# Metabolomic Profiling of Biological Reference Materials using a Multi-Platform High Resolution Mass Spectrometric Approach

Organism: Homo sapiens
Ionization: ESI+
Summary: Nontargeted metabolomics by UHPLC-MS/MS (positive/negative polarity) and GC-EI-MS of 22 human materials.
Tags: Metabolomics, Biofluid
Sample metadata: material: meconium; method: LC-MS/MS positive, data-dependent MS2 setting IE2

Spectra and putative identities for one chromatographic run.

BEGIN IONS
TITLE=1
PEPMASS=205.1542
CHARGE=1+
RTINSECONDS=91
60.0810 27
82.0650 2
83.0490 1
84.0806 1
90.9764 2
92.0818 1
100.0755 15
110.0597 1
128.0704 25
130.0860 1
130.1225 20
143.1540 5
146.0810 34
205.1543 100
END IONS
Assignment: Composition C9H21N2O3+; not identified further. (p = 0.99).
Fragment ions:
- 60.0810 C3H10N+
- 82.0650 C5H8N+
- 100.0755 C5H10NO+
- 128.0704 C6H10NO2+ loss of C3H11NO
- 130.1225 C7H16NO+ loss of C2H5NO2
- 143.1540 C8H19N2+ loss of CH2O3
- 146.0810 C6H12NO3+ loss of C3H9N
- 205.1543 C9H21N2O3+ (precursor)

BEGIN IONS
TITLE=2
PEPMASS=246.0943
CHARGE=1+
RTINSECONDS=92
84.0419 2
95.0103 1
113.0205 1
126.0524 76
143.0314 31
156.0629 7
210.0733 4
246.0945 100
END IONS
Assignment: C8H17NNaO6+; most likely C8H17NO6 as [M+Na]+. No structure assigned. (p = 0.99).
Candidates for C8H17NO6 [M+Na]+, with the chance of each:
- O=CC(NCCO)C(O)C(O)C(O)CO (in silico), p=20%
- 2-(2-aminoethoxy)-3,4,5,6-tetrahydroxyhexanal, NCCOC(C=O)C(O)C(O)C(O)CO, p=6%
- not listed, p=74%
Fragment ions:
- 126.0524 C4H9NNaO2+
- 143.0314 C4H8NaO4+
- 156.0629 C5H11NNaO3+ loss of C3H6O3
- 246.0945 C8H17NNaO6+ (precursor)

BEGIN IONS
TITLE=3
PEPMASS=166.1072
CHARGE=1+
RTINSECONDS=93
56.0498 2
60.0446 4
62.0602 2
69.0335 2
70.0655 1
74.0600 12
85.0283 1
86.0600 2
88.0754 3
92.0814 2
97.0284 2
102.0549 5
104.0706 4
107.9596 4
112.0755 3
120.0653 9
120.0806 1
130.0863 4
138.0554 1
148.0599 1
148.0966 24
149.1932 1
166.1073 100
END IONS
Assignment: C6H16NO4+; most likely C6H15NO4 as [M+H]+. No structure assigned. (p = 0.96).
Candidates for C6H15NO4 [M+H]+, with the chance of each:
- 4-(2-hydroxyethylamino)butane-1,2,3-triol, OCCNCC(O)C(O)CO, p=39%
- not listed, p=61%
Fragment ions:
- 56.0498 C3H6N+
- 60.0446 C2H6NO+
- 62.0602 C2H8NO+
- 69.0335 C4H5O+ loss of C2H11NO3
- 74.0600 C3H8NO+ loss of C3H8O3
- 86.0600 C4H8NO+ loss of C2H8O3
- 88.0754 C4H10NO+ loss of C2H6O3
- 102.0549 C4H8NO2+ loss of C2H8O2
- 104.0706 C4H10NO2+ loss of C2H6O2
- 112.0755 C6H10NO+ loss of 3 H2O
- 120.0653 C4H10NO3+ loss of C2H6O
- 130.0863 C6H12NO2+ loss of 2 H2O
- 148.0966 C6H14NO3+ loss of H2O
- 166.1073 C6H16NO4+ (precursor)

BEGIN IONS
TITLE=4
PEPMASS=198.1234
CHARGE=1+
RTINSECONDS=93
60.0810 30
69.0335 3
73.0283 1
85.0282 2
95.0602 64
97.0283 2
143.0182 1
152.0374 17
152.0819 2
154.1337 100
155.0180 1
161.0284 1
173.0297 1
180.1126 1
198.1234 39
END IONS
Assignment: Composition C9H16N3O2+; not identified further. Class: Carboxylic acids and derivatives. (p = 1.00).
Fragment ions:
- 60.0810 C3H10N+
- 95.0602 C5H7N2+
- 154.1337 C8H16N3+ loss of CO2
- 198.1234 C9H16N3O2+ (precursor)

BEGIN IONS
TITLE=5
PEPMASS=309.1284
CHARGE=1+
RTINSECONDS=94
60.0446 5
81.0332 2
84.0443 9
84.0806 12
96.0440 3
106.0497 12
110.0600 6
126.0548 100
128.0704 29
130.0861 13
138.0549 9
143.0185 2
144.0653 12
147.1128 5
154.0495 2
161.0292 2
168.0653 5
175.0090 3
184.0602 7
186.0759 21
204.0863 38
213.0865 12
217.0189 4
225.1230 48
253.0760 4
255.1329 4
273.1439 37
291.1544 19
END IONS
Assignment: C11H21N2O8+; most likely C11H20N2O8 as [M+H]+. No structure assigned. (p = 0.91).
Candidates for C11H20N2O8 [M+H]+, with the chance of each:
- Tn Antigen, CC(=O)NC1C(OCC(N)C(=O)O)OC(CO)C(O)C1O, p=53%
- CC(=O)NC1C(NC(CO)C(=O)O)OC(CO)C(O)C1O, p=10%
- CC(=O)NC1C(OC(=O)C(N)CO)OC(CO)C(O)C1O, p=4%
- not listed, p=33%
Fragment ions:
- 60.0446 C2H6NO+
- 84.0443 C4H6NO+
- 84.0806 C5H10N+
- 106.0497 C3H8NO3+
- 110.0600 C6H8NO+
- 126.0548 C6H8NO2+
- 128.0704 C6H10NO2+
- 130.0861 C6H12NO2+
- 138.0549 C7H8NO2+
- 144.0653 C6H10NO3+
- 147.1128 C6H15N2O2+
- 168.0653 C8H10NO3+
- 184.0602 C8H10NO4+
- 186.0759 C8H12NO4+
- 204.0863 C8H14NO5+
- 213.0865 C9H13N2O4+ loss of C2H8O4

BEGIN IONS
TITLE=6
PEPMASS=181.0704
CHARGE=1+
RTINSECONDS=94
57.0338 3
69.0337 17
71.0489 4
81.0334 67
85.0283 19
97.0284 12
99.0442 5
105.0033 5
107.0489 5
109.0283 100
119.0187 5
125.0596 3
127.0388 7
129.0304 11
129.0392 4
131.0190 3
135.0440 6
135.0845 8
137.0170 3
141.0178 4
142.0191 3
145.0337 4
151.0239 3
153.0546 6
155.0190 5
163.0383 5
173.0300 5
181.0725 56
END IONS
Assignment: [M+H]+ of C6H12O6. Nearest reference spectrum myo-Inositol, OC1C(O)C(O)C(O)C(O)C1O; the fit is partial, so an isomer is as likely.
Fragment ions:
- 69.0337 C4H5O+
- 81.0334 C5H5O+
- 85.0283 C4H5O2+ loss of C2H8O4
- 99.0442 C5H7O2+ loss of CH6O4
- 109.0283 C6H5O2+ loss of H8O4
- 127.0388 C6H7O3+ loss of 3 H2O
- 181.0725 C6H13O6+ (precursor)

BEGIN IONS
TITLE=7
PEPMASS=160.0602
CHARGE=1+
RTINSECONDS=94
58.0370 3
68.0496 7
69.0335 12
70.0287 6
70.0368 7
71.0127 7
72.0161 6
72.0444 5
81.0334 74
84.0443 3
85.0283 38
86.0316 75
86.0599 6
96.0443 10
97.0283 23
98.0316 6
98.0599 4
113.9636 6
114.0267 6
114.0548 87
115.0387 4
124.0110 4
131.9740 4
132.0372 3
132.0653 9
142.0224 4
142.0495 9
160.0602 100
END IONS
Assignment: Composition C6H10NO4+; not identified further. (p = 0.99).
Candidates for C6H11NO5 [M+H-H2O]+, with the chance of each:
- 5-(aminomethyl)-3,4-dihydroxyoxolane-2-carboxylic acid, NCC1OC(C(=O)O)C(O)C1O, p=7%
- 4-amino-5,6-dihydroxyoxane-2-carboxylic acid, NC1CC(C(=O)O)OC(O)C1O, p=4%
- not listed, p=89%
Fragment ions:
- 68.0496 C4H6N+ loss of C2H4O4
- 69.0335 C4H5O+ loss of C2H5NO3
- 70.0287 C3H4NO+ loss of C3H6O3
- 71.0127 C3H3O2+ loss of C3H7NO2
- 72.0444 C3H6NO+ loss of C3H4O3
- 81.0334 C5H5O+ loss of CH5NO3
- 85.0283 C4H5O2+ loss of C2H5NO2
- 86.0599 C4H8NO+ loss of C2H2O3
- 96.0443 C5H6NO+ loss of CH2O2 + H2O
- 97.0283 C5H5O2+ loss of CH5NO2
- 98.0599 C5H8NO+ loss of CH2O3
- 114.0548 C5H8NO2+ loss of CH2O2
- 115.0387 C5H7O3+ loss of CH3NO
- 132.0653 C5H10NO3+ loss of CO
- 142.0495 C6H8NO3+ loss of H2O
- 160.0602 C6H10NO4+ (precursor)

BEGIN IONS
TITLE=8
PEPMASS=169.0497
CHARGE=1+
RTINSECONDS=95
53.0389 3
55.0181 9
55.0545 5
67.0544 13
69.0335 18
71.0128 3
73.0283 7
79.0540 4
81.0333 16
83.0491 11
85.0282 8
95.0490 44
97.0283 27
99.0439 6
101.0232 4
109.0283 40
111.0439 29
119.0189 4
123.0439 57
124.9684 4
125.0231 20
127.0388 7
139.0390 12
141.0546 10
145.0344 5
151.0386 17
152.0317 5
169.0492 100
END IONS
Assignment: Composition C8H9O4+; not identified further. (p = 1.00).
Fragment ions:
- 53.0389 C4H5+
- 55.0181 C3H3O+
- 55.0545 C4H7+
- 67.0544 C5H7+
- 69.0335 C4H5O+
- 71.0128 C3H3O2+ loss of C5H6O2
- 73.0283 C3H5O2+ loss of C5H4O2
- 79.0540 C6H7+ loss of C2H2O4
- 81.0333 C5H5O+ loss of C3H4O3
- 83.0491 C5H7O+ loss of C3H2O3
- 85.0282 C4H5O2+ loss of C4H4O2
- 95.0490 C6H7O+ loss of C2H2O3
- 97.0283 C5H5O2+ loss of C3H4O2
- 99.0439 C5H7O2+ loss of C3H2O2
- 101.0232 C4H5O3+ loss of C4H4O
- 109.0283 C6H5O2+ loss of C2H4O2
- 111.0439 C6H7O2+ loss of C2H2O2
- 123.0439 C7H7O2+ loss of CH2O2
- 125.0231 C6H5O3+ loss of C2H4O
- 127.0388 C6H7O3+ loss of C2H2O
- 139.0390 C7H7O3+ loss of CH2O
- 141.0546 C7H9O3+ loss of CO
- 151.0386 C8H7O3+ loss of H2O
- 169.0492 C8H9O4+ (precursor)

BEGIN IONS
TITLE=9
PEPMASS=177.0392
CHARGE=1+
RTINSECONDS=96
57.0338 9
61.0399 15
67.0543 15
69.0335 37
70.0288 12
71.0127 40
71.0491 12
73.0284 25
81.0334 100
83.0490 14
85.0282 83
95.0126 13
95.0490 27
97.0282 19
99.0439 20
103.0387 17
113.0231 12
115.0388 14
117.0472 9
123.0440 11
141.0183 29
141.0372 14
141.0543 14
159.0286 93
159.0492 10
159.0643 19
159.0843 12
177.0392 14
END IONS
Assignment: Composition C6H9O6+; not identified further. (p = 1.00).
Fragment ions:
- 57.0338 C3H5O+
- 69.0335 C4H5O+
- 71.0127 C3H3O2+
- 71.0491 C4H7O+
- 73.0284 C3H5O2+
- 81.0334 C5H5O+ loss of CH4O5
- 85.0282 C4H5O2+ loss of C2H4O4
- 95.0126 C5H3O2+ loss of CH6O4
- 97.0282 C5H5O2+ loss of CH4O4
- 99.0439 C5H7O2+ loss of CH2O4
- 103.0387 C4H7O3+ loss of C2H2O3
- 113.0231 C5H5O3+ loss of CH2O2 + H2O
- 115.0388 C5H7O3+ loss of CH2O3
- 141.0183 C6H5O4+ loss of 2 H2O
- 159.0286 C6H7O5+ loss of H2O
- 177.0392 C6H9O6+ (precursor)

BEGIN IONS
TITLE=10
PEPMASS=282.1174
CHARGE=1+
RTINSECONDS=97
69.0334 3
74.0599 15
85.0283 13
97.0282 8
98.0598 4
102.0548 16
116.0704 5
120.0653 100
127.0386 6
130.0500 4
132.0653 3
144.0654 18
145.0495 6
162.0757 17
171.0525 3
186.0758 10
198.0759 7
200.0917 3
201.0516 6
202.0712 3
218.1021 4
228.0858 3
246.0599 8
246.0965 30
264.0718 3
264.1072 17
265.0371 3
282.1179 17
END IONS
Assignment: C10H20NO8+; most likely C10H19NO8 as [M+H]+. No structure assigned. (p = 0.98).
Candidates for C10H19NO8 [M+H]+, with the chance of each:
- CC(O)C(NC1OC(CO)C(O)C(O)C1O)C(=O)O, p=40%
- CC(O)C(NC1(CO)OC(CO)C(O)C1O)C(=O)O, p=4%
- O-(alpha-mannosyl)-threonine, CC(OC1OC(CO)C(O)C(O)C1O)C(N)C(=O)O, p=4%
- not listed, p=52%
Fragment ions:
- 74.0599 C3H8NO+
- 85.0283 C4H5O2+
- 97.0282 C5H5O2+
- 102.0548 C4H8NO2+
- 116.0704 C5H10NO2+
- 120.0653 C4H10NO3+
- 127.0386 C6H7O3+
- 144.0654 C6H10NO3+
- 145.0495 C6H9O4+
- 162.0757 C6H12NO4+
- 186.0758 C8H12NO4+ loss of C2H8O4
- 198.0759 C9H12NO4+ loss of CH8O4
- 246.0965 C10H16NO6+ loss of 2 H2O
- 264.1072 C10H18NO7+ loss of H2O
- 282.1179 C10H20NO8+ (precursor)

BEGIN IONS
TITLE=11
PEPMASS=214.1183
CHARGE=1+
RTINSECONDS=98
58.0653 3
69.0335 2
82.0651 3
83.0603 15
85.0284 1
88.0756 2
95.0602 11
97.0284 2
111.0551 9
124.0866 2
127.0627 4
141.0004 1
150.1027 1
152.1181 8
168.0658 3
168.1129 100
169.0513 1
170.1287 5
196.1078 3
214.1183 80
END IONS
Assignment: C9H16N3O3+; most likely C9H15N3O3 as [M+H]+. No structure assigned. Class: Carboxylic acids and derivatives. (p = 0.99).
Candidates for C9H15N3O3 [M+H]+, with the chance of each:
- 2-(2-hydroxypropylamino)-3-(1H-imidazol-5-yl)propanoic acid, CC(O)CNC(Cc1cnc[nH]1)C(=O)O, p=8%
- 2-(3-hydroxypropylamino)-3-(1H-imidazol-5-yl)propanoic acid, O=C(O)C(Cc1cnc[nH]1)NCCCO, p=5%
- not listed, p=87%
Fragment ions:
- 83.0603 C4H7N2+
- 95.0602 C5H7N2+
- 111.0551 C5H7N2O+
- 152.1181 C8H14N3+ loss of CH2O3
- 168.1129 C8H14N3O+ loss of CH2O2
- 170.1287 C8H16N3O+ loss of CO2
- 214.1183 C9H16N3O3+ (precursor)

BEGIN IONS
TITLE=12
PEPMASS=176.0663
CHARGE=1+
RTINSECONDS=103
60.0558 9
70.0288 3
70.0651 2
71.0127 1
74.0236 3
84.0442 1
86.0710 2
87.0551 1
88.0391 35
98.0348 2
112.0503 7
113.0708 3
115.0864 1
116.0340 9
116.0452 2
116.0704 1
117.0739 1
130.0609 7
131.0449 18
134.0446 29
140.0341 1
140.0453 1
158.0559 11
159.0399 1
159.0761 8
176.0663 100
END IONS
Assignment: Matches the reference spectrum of Guanidinosuccinate. Formula C5H9N3O4, ion [M+H]+, structure N=C(N)NC(CC(=O)O)C(=O)O.
Fragment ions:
- 70.0288 C3H4NO+
- 74.0236 C2H4NO2+
- 86.0710 C3H8N3+ loss of C2H2O4
- 87.0551 C3H7N2O+ loss of C2H3NO3
- 88.0391 C3H6NO2+ loss of C2H4N2O2
- 98.0348 C3H4N3O+ loss of C2H6O3
- 112.0503 C4H6N3O+ loss of CH2O2 + H2O
- 116.0340 C4H6NO3+ loss of CH4N2O
- 116.0452 C3H6N3O2+ loss of C2H4O2
- 130.0609 C4H8N3O2+ loss of CH2O2
- 131.0449 C4H7N2O3+ loss of CH3NO
- 134.0446 C4H8NO4+ loss of CH2N2
- 140.0453 C5H6N3O2+ loss of 2 H2O
- 158.0559 C5H8N3O3+ loss of H2O
- 159.0399 C5H7N2O4+ loss of NH3
- 176.0663 C5H10N3O4+ (precursor)

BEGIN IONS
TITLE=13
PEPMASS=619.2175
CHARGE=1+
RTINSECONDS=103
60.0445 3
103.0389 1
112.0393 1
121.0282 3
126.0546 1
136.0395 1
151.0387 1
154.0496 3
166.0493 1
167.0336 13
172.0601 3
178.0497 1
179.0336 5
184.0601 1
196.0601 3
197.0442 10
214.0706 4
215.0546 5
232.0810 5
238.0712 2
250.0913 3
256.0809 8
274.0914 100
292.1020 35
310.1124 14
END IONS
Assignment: Composition C22H39N2O18+; not identified further. (p = 0.97).
Fragment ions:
- 167.0336 C8H7O4+
- 179.0336 C9H7O4+
- 197.0442 C9H9O5+
- 215.0546 C9H11O6+
- 232.0810 C9H14NO6+
- 256.0809 C11H14NO6+
- 274.0914 C11H16NO7+
- 292.1020 C11H18NO8+
- 310.1124 C11H20NO9+

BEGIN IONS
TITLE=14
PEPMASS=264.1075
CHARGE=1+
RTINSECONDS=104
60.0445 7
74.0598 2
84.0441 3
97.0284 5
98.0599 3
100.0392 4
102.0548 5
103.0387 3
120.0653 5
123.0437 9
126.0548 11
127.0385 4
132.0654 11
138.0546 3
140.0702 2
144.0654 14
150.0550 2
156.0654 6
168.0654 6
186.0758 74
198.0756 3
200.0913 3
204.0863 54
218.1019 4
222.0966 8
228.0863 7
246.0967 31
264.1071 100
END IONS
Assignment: Composition C10H18NO7+; not identified further. (p = 0.99).
Fragment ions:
- 60.0445 C2H6NO+
- 84.0441 C4H6NO+
- 97.0284 C5H5O2+
- 100.0392 C4H6NO2+
- 102.0548 C4H8NO2+
- 103.0387 C4H7O3+
- 120.0653 C4H10NO3+
- 123.0437 C7H7O2+
- 126.0548 C6H8NO2+
- 127.0385 C6H7O3+
- 132.0654 C5H10NO3+
- 144.0654 C6H10NO3+
- 156.0654 C7H10NO3+
- 168.0654 C8H10NO3+ loss of C2H8O4
- 186.0758 C8H12NO4+ loss of C2H6O3
- 204.0863 C8H14NO5+ loss of C2H4O2
- 218.1019 C9H16NO5+ loss of CH2O2
- 222.0966 C8H16NO6+ loss of C2H2O
- 228.0863 C10H14NO5+ loss of 2 H2O
- 246.0967 C10H16NO6+ loss of H2O
- 264.1071 C10H18NO7+ (precursor)

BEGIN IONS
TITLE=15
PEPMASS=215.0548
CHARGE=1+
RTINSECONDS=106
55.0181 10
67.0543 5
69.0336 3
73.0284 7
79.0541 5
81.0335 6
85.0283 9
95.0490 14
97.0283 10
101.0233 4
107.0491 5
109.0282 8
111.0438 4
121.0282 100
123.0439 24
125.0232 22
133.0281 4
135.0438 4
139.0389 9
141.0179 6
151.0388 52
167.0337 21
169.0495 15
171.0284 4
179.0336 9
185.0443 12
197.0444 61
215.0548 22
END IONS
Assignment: Composition C9H11O6+; not identified further. (p = 1.00).
Fragment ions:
- 55.0181 C3H3O+
- 67.0543 C5H7+
- 73.0284 C3H5O2+
- 79.0541 C6H7+
- 81.0335 C5H5O+
- 85.0283 C4H5O2+
- 95.0490 C6H7O+
- 97.0283 C5H5O2+
- 107.0491 C7H7O+
- 109.0282 C6H5O2+
- 121.0282 C7H5O2+ loss of C2H6O4
- 123.0439 C7H7O2+ loss of C2H4O4
- 125.0232 C6H5O3+ loss of C3H6O3
- 139.0389 C7H7O3+ loss of C2H4O3
- 141.0179 C6H5O4+ loss of C3H6O2
- 151.0388 C8H7O3+ loss of CH2O2 + H2O
- 167.0337 C8H7O4+ loss of CH4O2
- 169.0495 C8H9O4+ loss of CH2O2
- 179.0336 C9H7O4+ loss of 2 H2O
- 185.0443 C8H9O5+ loss of CH2O
- 197.0444 C9H9O5+ loss of H2O
- 215.0548 C9H11O6+ (precursor)

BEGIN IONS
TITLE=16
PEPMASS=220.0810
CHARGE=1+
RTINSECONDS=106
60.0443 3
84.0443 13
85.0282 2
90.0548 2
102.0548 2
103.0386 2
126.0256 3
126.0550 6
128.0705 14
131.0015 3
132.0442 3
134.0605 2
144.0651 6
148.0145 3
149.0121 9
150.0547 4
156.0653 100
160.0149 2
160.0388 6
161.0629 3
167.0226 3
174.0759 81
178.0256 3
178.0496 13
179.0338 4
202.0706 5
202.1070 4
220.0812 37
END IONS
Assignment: C8H13NO6, [M+H]+: CC(NC(CCC(=O)O)C(=O)O)C(=O)O or an isomer (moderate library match).
Fragment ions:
- 84.0443 C4H6NO+
- 85.0282 C4H5O2+
- 90.0548 C3H8NO2+
- 102.0548 C4H8NO2+
- 128.0705 C6H10NO2+ loss of C2H4O4
- 156.0653 C7H10NO3+ loss of CH2O2 + H2O
- 174.0759 C7H12NO4+ loss of CH2O2
- 202.0706 C8H12NO5+ loss of H2O
- 220.0812 C8H14NO6+ (precursor)

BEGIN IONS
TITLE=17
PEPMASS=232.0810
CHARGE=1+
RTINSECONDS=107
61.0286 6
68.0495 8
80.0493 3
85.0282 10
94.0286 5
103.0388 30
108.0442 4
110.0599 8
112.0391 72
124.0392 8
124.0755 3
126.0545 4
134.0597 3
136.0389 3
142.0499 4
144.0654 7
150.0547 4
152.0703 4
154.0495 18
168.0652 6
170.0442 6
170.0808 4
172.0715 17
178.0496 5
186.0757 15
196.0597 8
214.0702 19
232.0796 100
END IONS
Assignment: Unassigned.

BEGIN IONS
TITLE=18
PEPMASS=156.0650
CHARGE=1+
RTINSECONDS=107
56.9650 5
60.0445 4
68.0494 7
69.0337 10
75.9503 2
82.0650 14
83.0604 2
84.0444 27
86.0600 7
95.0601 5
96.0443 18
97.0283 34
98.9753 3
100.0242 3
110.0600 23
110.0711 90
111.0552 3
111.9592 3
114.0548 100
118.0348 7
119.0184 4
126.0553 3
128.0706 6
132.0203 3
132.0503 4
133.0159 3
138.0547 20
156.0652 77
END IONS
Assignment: Composition C7H10NO3+; not identified further. May be an in-source fragment. (p = 0.99).
Fragment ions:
- 68.0494 C4H6N+ loss of C3H4O3
- 69.0337 C4H5O+ loss of C3H5NO2
- 82.0650 C5H8N+ loss of C2H2O3
- 84.0444 C4H6NO+ loss of C3H4O2
- 86.0600 C4H8NO+ loss of C3H2O2
- 96.0443 C5H6NO+ loss of C2H4O2
- 97.0283 C5H5O2+ loss of C2H5NO
- 110.0600 C6H8NO+ loss of CH2O2
- 114.0548 C5H8NO2+ loss of C2H2O
- 128.0706 C6H10NO2+ loss of CO
- 138.0547 C7H8NO2+ loss of H2O
- 156.0652 C7H10NO3+ (precursor)

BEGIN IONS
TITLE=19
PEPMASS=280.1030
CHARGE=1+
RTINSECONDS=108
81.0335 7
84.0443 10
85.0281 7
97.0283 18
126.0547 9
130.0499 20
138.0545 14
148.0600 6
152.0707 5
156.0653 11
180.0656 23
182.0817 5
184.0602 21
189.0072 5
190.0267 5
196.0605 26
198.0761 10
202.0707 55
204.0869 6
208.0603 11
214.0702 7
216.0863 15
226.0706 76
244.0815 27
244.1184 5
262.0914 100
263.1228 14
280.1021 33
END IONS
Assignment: C10H18NO8+; most likely C10H17NO8 as [M+H]+. No structure assigned. (p = 0.95).
Fragment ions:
- 81.0335 C5H5O+
- 84.0443 C4H6NO+
- 85.0281 C4H5O2+
- 97.0283 C5H5O2+
- 126.0547 C6H8NO2+
- 130.0499 C5H8NO3+
- 138.0545 C7H8NO2+
- 148.0600 C5H10NO4+
- 152.0707 C8H10NO2+
- 156.0653 C7H10NO3+
- 180.0656 C9H10NO3+
- 182.0817 C9H12NO3+ loss of CH6O5
- 184.0602 C8H10NO4+ loss of C2H8O4
- 196.0605 C9H10NO4+ loss of CH8O4
- 198.0761 C9H12NO4+ loss of CH6O4
- 202.0707 C8H12NO5+ loss of C2H6O3
- 204.0869 C8H14NO5+ loss of C2H4O3
- 208.0603 C10H10NO4+ loss of H8O4
- 214.0702 C9H12NO5+ loss of CH6O3
- 216.0863 C9H14NO5+ loss of CH2O2 + H2O
- 226.0706 C10H12NO5+ loss of 3 H2O
- 244.0815 C10H14NO6+ loss of 2 H2O
- 262.0914 C10H16NO7+ loss of H2O
- 280.1021 C10H18NO8+ (precursor)

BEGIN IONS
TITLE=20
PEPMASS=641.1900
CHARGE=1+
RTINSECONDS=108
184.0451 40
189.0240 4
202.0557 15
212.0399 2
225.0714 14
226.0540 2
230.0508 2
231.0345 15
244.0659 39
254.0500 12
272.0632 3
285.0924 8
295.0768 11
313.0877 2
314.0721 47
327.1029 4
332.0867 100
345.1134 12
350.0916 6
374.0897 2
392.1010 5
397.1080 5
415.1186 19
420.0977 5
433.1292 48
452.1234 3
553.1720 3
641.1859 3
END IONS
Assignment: No confident match or formula.

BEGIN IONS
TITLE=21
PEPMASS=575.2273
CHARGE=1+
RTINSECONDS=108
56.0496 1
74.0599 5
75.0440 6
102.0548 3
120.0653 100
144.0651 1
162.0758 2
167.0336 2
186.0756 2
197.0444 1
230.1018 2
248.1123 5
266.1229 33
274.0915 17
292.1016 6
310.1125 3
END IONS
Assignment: Composition C21H39N2O16+; not identified further. (p = 0.95).
Fragment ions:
- 74.0599 C3H8NO+
- 75.0440 C3H7O2+
- 120.0653 C4H10NO3+
- 248.1123 C10H18NO6+
- 266.1229 C10H20NO7+
- 274.0915 C11H16NO7+
- 292.1016 C11H18NO8+

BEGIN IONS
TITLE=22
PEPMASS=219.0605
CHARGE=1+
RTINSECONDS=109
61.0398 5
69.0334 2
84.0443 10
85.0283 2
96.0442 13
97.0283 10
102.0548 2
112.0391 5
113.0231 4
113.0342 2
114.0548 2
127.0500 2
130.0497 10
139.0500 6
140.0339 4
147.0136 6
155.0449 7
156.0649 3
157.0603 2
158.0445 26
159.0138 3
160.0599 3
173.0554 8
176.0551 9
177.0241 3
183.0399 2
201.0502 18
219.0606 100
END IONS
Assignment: C7H11N2O6+; most likely C7H10N2O6 as [M+H]+. No structure assigned. (p = 0.94).
Candidates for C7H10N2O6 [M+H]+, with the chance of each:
- 6,7,8,9-tetrahydroxy-1,3-diazaspiro[4.4]nonane-2,4-dione, O=C1NC(=O)C2(N1)C(O)C(O)C(O)C2O, p=5%
- 8,9,10-trihydroxy-6-oxa-1,3-diazaspiro[4.5]decane-2,4-dione, O=C1NC(=O)C2(N1)OCC(O)C(O)C2O, p=4%
- 6,7,10-trihydroxy-8-oxa-1,3-diazaspiro[4.5]decane-2,4-dione, O=C1NC(=O)C2(N1)C(O)COC(O)C2O, p=3%
- not listed, p=88%
Fragment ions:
- 69.0334 C4H5O+
- 84.0443 C4H6NO+
- 85.0283 C4H5O2+
- 96.0442 C5H6NO+
- 97.0283 C5H5O2+
- 102.0548 C4H8NO2+
- 112.0391 C5H6NO2+
- 113.0231 C5H5O3+
- 113.0342 C4H5N2O2+
- 114.0548 C5H8NO2+
- 127.0500 C5H7N2O2+ loss of C2H4O4
- 130.0497 C5H8NO3+ loss of C2H3NO3
- 139.0500 C6H7N2O2+ loss of CH4O4
- 140.0339 C6H6NO3+ loss of CH5NO3
- 155.0449 C6H7N2O3+ loss of CH2O2 + H2O
- 157.0603 C6H9N2O3+ loss of CH2O3
- 158.0445 C6H8NO4+ loss of CH3NO2
- 160.0599 C6H10NO4+ loss of CHNO2
- 173.0554 C6H9N2O4+ loss of CH2O2
- 176.0551 C6H10NO5+ loss of HNCO
- 183.0399 C7H7N2O4+ loss of 2 H2O
- 201.0502 C7H9N2O5+ loss of H2O
- 219.0606 C7H11N2O6+ (precursor)
